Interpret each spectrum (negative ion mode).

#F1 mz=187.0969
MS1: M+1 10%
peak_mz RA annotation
125.0961 1000 C8H13O-
187.0972 759 C9H15O4- (precursor)
97.0646 41 C6H9O-
143.1067 40
126.0994 40
116.0495 28
169.0865 26
57.0332 16
141.8673 15
71.0125 15
123.0807 15
Result: Likely formula C9H16O4 ([M-H]-, ion C9H15O4-). Estimated probability 0.88. Elutes at 1.4 min. Collision energy 30.
Ranked candidates for C9H16O4 [M-H]-: 0.29 Azelaic acid, O=C(O)CCCCCCCC(=O)O; 0.71 not listed

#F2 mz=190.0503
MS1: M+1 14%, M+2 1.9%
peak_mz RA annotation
146.0601 1000 C9H8NO-
143.8642 335
190.0504 229 C10H8NO3- (precursor)
144.0446 210 C9H6NO-
161.8749 177
61.9870 58
172.0397 43 C10H6NO2-
128.0495 40
131.0368 36
Result: The ion is C10H8NO3-. Class: Indoles and derivatives. Estimated probability 1.00. Elutes at 4.9 min. Collision energy 30.

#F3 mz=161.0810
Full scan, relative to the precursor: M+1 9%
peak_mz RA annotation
161.0811 1000 C7H13O4- (precursor)
99.0440 532 C5H7O2-
117.0546 419 C5H9O3-
115.0390 259 C5H7O3-
71.0489 153 C4H7O-
73.0280 110 C3H5O2-
71.0125 99 C3H3O2-
116.9273 78
87.0438 70 C4H7O2-
85.0283 34 C4H5O2-
115.0753 30 C6H11O2-
101.0235 22 C4H5O3-
69.0202 14
Result: The ion is C7H13O4-. Estimated probability 1.00. Elutes at 3.8 min. Collision energy 30.

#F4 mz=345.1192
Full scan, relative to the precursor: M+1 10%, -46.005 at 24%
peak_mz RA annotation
59.0125 1000 C2H3O2-
89.0232 962 C3H5O3-
299.1138 812
71.0124 625 C3H3O2-
101.0231 560 C4H5O3-
119.0342 517 C4H7O4-
113.0233 401 C5H5O3-
119.0495 306 C8H7O-
157.0858 87 C8H13O3-
51.9120 83
Result: The ion is C15H21O9-. Class: Organooxygen compounds. Estimated probability 1.00. Elutes at 4.4 min. Collision energy 30.

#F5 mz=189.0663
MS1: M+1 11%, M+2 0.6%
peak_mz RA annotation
146.0601 1000 C9H8NO-
144.0445 950 C9H6NO-
189.0663 769 C10H9N2O2- (precursor)
172.0396 322 C10H6NO2-
162.0553 209 C9H8NO2-
143.8640 142
128.0495 120 C9H6N-
161.8752 76
132.0444 36
116.0493 35
61.9869 33
82.9526 20
115.0026 17
100.9523 17
160.0395 17
60.9917 14
100.9245 13
118.0658 10
116.9199 10
Result: Likely formula C10H10N2O2 ([M-H]-, ion C10H9N2O2-). Class: Indoles and derivatives. Estimated probability 0.94. Elutes at 1.4 min. Collision energy 30.
Ranked candidates for C10H10N2O2 [M-H]-: 0.27 2-(2-hydroxy-1H-indol-3-yl)acetamide, NC(=O)Cc1c(O)[nH]c2ccccc12; 0.17 2-(4-hydroxy-1H-indol-3-yl)acetamide, NC(=O)Cc1c[nH]c2cccc(O)c12; 0.04 2-(1-hydroxyindol-3-yl)acetamide, NC(=O)Cc1cn(O)c2ccccc12; 0.04 2-(5-hydroxy-1H-indol-3-yl)acetamide, NC(=O)Cc1c[nH]c2ccc(O)cc12; 0.03 NC(=O)Cc1c[nH]c2c(O)cccc12 (in silico); 0.45 not listed

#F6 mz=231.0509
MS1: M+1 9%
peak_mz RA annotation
59.0125 1000 C2H3O2-
169.0499 698 C8H9O4-
145.0497 520 C6H9O4-
187.0606 514 C8H11O5-
57.9744 485
127.0389 227 C6H7O3-
125.0595 220 C7H9O2-
139.0390 120 C7H7O3-
231.0508 120 C9H11O7- (precursor)
103.0025 117 C3H3O4-
166.9172 109
216.8262 41
216.8039 37
58.9777 36
165.9160 31
101.0596 31
143.0709 30
172.8660 29
58.9740 25
63.9843 21
52.9609 16
Result: Likely formula C9H12O7 ([M-H]-, ion C9H11O7-). Estimated probability 0.85. Elutes at 1.1 min. Collision energy 30.
Ranked candidates for C9H12O7 [M-H]-: 0.06 3-hydroxy-5-oxooxocane-2,3-dicarboxylic acid, O=C1CCCOC(C(=O)O)C(O)(C(=O)O)C1; 0.04 O=C(O)CCCCC(=O)OC(=O)CC(=O)O (in silico); 0.90 not listed

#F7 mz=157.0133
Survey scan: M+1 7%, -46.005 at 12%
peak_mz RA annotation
139.0026 1000
111.0076 918 C5H3O3-
83.0126 583 C4H3O2-
157.0135 87 C6H5O5- (precursor)
113.0596 65
85.0283 65 C4H5O2-
67.0177 56 C4H3O-
57.0333 50 C3H5O-
127.0029 41 C5H3O4-
55.0178 18
71.0124 17
83.8966 13
Result: The ion is C6H5O5-. Estimated probability 0.95. Elutes at 1.4 min. Collision energy 30.

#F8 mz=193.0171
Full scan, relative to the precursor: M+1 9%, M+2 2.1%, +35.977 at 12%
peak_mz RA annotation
90.9847 1000 C2H3O2S-
102.9849 491 C3H3O2S-
74.9897 410 C2H3OS-
114.9847 278 C4H3O2S-
99.0076 128 C4H3O3-
72.9741 112 C2HOS-
101.0055 38
70.9948 28
90.9330 28
87.0876 20
67.9529 19
Result: Best ion formula, uncertain: C6H9O5S-. Estimated probability 0.85. Elutes at 1.8 min. Collision energy 30.

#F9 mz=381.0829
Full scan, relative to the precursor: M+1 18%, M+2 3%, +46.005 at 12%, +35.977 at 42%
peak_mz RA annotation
157.0134 1000 C6H5O5-
139.0027 642
175.0241 492 C6H7O6-
263.0927 480
381.0833 277 C17H17O10- (precursor)
351.0726 251
363.0728 247
115.0026 220 C4H3O4-
127.0026 209 C5H3O4-
248.0691 172
111.0076 169 C5H3O3-
205.0503 162
277.0721 153
321.0619 149
83.0126 130 C4H3O2-
179.0707 127 C10H11O3-
233.0456 119
281.0668 110
223.0610 110
178.0630 108 C10H10O3-•
218.0583 106
164.0471 99
193.0866 96
337.0934 96
221.0816 95
289.0712 92
207.0659 79
156.0057 75
71.0126 72 C3H3O2-
233.0818 70
319.0825 68
249.0769 61
85.0283 60 C4H5O2-
275.0923 56
191.0707 54 C11H11O3-
219.0659 54
Result: The ion is C17H17O10-. Estimated probability 0.99. Elutes at 1.3 min. Collision energy 30.

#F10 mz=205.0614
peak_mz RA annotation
162.0552 1000 C9H8NO2-
205.0614 797 C10H9N2O3- (precursor)
160.0396 380 C9H6NO2-
188.0347 270 C10H6NO3-
147.0316 187 C8H5NO2-•
115.0025 115
134.0600 89 C8H8NO-
71.0126 77 C3H3O2-
59.0125 66 C2H3O2-
72.9919 44 C2HO3-
99.0076 42 C4H3O3-
75.0074 35
87.0074 35
142.9973 28
120.0443 26
108.0442 25
145.0130 20
161.0713 20
117.0180 12
154.9979 11
190.0271 11
146.0241 10
Result: Likely formula C10H10N2O3 ([M-H]-, ion C10H9N2O3-). Estimated probability 0.94. Elutes at 1.4 min. Collision energy 30.
Ranked candidates for C10H10N2O3 [M-H]-: 0.11 2-[(3R)-2,4-dihydroxy-3H-indol-3-yl]acetamide, NC(=O)CC1C(=O)Nc2cccc(O)c21; 0.04 2-(4-hydroxy-2-oxo-1,3-dihydroindol-5-yl)acetamide, NC(=O)Cc1ccc2c(c1O)CC(=O)N2; 0.85 not listed

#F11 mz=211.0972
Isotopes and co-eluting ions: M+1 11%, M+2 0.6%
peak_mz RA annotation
167.1070 1000 C10H15O2-
211.0971 213 C11H15O4- (precursor)
193.0864 90 C11H13O3-
99.0805 50 C6H11O-
139.1119 38
123.1173 35
59.0126 14
150.1364 10
Result: Best ion formula, uncertain: C11H15O4-. Estimated probability 0.63. Elutes at 1.0 min. Collision energy 30.
Ranked candidates for C11H16O4 [M-H]-: 0.16 Methylenolactocin, C=C1C(=O)OC(CCCCC)C1C(=O)O; 0.07 4-pentyl-3,3a,4,6a-tetrahydrofuro[2,3-c]furan-2,6-dione, CCCCCC1OC(=O)C2OC(=O)CC12; 0.77 not listed

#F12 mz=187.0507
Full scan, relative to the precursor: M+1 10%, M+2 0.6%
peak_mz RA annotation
159.0555 1000 C9H7N2O-
187.0507 150 C10H7N2O2- (precursor)
141.8673 44
65.9972 31
125.0959 25
143.0602 18
159.8779 17
117.0446 16
141.0449 16
169.0397 14
Result: Best ion formula, uncertain: C10H7N2O2-. Estimated probability 0.73. Elutes at 1.0 min. Collision energy 30.

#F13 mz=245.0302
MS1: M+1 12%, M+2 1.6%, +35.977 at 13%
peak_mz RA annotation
145.0134 1000 C5H5O5-
185.0086 468 C7H5O6-
141.0184 460 C6H5O4-
245.0307 320 C9H9O8- (precursor)
183.0294 220 C8H7O5-
153.0187 187 C7H5O4-
97.0284 177 C5H5O2-
83.0126 143 C4H3O2-
69.0333 123 C4H5O-
113.0236 100 C5H5O3-
99.0074 87 C4H3O3-
71.0127 73 C3H3O2-
127.0389 73 C6H7O3-
115.0031 70 C4H3O4-
117.0182 61 C4H5O4-
214.1918 60
187.0585 50
125.0233 49 C6H5O3-
72.9919 47 C2HO3-
175.0247 44
101.0233 44 C4H5O3-
215.0200 42
171.0292 40 C7H7O5-
85.0282 37
59.0126 37
129.0183 36
143.0687 35
201.0395 22
109.0285 22
165.0187 19
145.0840 19
139.0399 18
99.0441 17
121.0282 15
116.0055 14
113.9949 13
Result: The ion is C9H9O8-. Estimated probability 0.99. Elutes at 1.4 min. Collision energy 30.

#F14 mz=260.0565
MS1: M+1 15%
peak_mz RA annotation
202.0504 1000 C11H8NO3-
184.0397 804 C11H6NO2-
158.0602 375 C10H8NO-
188.0712 368 C11H10NO2-
132.0444 346 C8H6NO-
260.0565 323 C13H10NO5- (precursor)
160.0759 194 C10H10NO-
221.8421 190
131.0366 131 C8H5NO-•
223.8395 122
144.0441 96 C9H6NO-
216.0657 92 C12H10NO3-
146.0601 81 C9H8NO-
198.0555 66 C12H8NO2-
156.0445 63 C10H6NO-
75.0075 43 C2H3O3-
170.0591 23
186.0543 13
242.0448 11
Result: The ion is C13H10NO5-. Estimated probability 0.93. Elutes at 1.7 min. Collision energy 30.

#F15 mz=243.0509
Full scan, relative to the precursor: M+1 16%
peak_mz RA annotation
139.0026 1000
89.0232 921 C3H5O3-
111.0077 794 C5H3O3-
113.0232 559 C5H5O3-
153.0184 504 C7H5O4-
243.0510 346 C10H11O7- (precursor)
57.0333 229 C3H5O-
125.0234 148 C6H5O3-
59.0125 147 C2H3O2-
171.0287 131 C7H7O5-
73.0281 129 C3H5O2-
225.0403 110
71.0126 106 C3H3O2-
85.0282 99 C4H5O2-
195.0296 95
99.0075 94 C4H3O3-
97.0284 90 C5H5O2-
75.0074 87 C2H3O3-
213.0407 73
167.0341 39
101.0233 35
83.0125 34
129.0184 33
81.0333 31
151.0388 31
109.0284 30
175.0235 30
141.0193 23
107.0480 23
165.0187 22
207.0300 20
131.0337 20
183.0295 19
115.0024 18
51.0098 16
139.0400 15
Result: Likely formula C10H12O7 ([M-H]-, ion C10H11O7-). Estimated probability 0.97. Elutes at 4.2 min. Collision energy 30.

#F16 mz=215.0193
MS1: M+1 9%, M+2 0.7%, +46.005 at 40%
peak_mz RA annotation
111.0076 1000 C5H3O3-
187.0242 115 C7H7O6-
83.0126 108 C4H3O2-
154.9977 103
127.0027 93 C5H3O4-
55.0176 83 C3H3O-
215.0177 52 C8H7O7- (precursor)
113.0231 50 C5H5O3-
81.0334 45 C5H5O-
109.0285 44 C6H5O2-
71.0125 40 C3H3O2-
141.0185 34
95.0125 32
99.0075 31
65.0384 28
186.8968 27
83.0492 26
97.0284 21
59.0125 19
69.0332 16
67.0176 16
Result: The ion is C8H7O7-. Estimated probability 0.94. Elutes at 1.3 min. Collision energy 30.

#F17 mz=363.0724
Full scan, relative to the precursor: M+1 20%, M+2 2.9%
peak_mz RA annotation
157.0134 1000 C6H5O5-
139.0027 691
156.0056 284 C6H4O5-•
111.0076 208 C5H3O3-
83.0126 135 C4H3O2-
363.0726 107 C17H15O9- (precursor)
319.0824 41
127.0027 37
85.0283 32
128.0105 31
205.0504 29
164.0468 17
179.0700 16
100.0154 16
223.0618 15
304.0600 12
99.0073 11
156.9819 11
333.0623 10
Result: Likely formula C17H16O9 ([M-H]-, ion C17H15O9-). Class: Cinnamic acids and derivatives. Estimated probability 0.97. Elutes at 1.3 min. Collision energy 30.
Ranked candidates for C17H16O9 [M-H]-: 0.07 COc1cc(C=CC(=O)Oc2cc(O)c(O)c(O)c2O)cc(OC)c1O (in silico); 0.06 COc1cc(C=CC(=O)Oc2c(O)cc(O)c(O)c2O)cc(OC)c1O (in silico); 0.04 COc1cc(C=CC(=O)Oc2coc(CO)c(O)c2=O)cc(OC)c1O (in silico); 0.83 not listed

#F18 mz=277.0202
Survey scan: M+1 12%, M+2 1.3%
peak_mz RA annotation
75.0075 1000 C2H3O3-
103.0025 770 C3H3O4-
142.9977 708 C5H3O5-
173.0083 128 C6H5O6-
112.9868 83 C4HO4-
99.0078 49 C4H3O3-
111.0078 14
121.0284 11
71.0127 11
Result: Likely formula C9H10O10 ([M-H]-, ion C9H9O10-). Estimated probability 0.71. Elutes at 5.1 min. Collision energy 30.

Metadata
Organism or sample type: Arabidopsis thaliana
Instrument: Thermo Q Exactive HF hybrid Orbitrap
Sample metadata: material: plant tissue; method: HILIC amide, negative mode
Dataset: Arabidopsis Nit1 knockout metabolomics
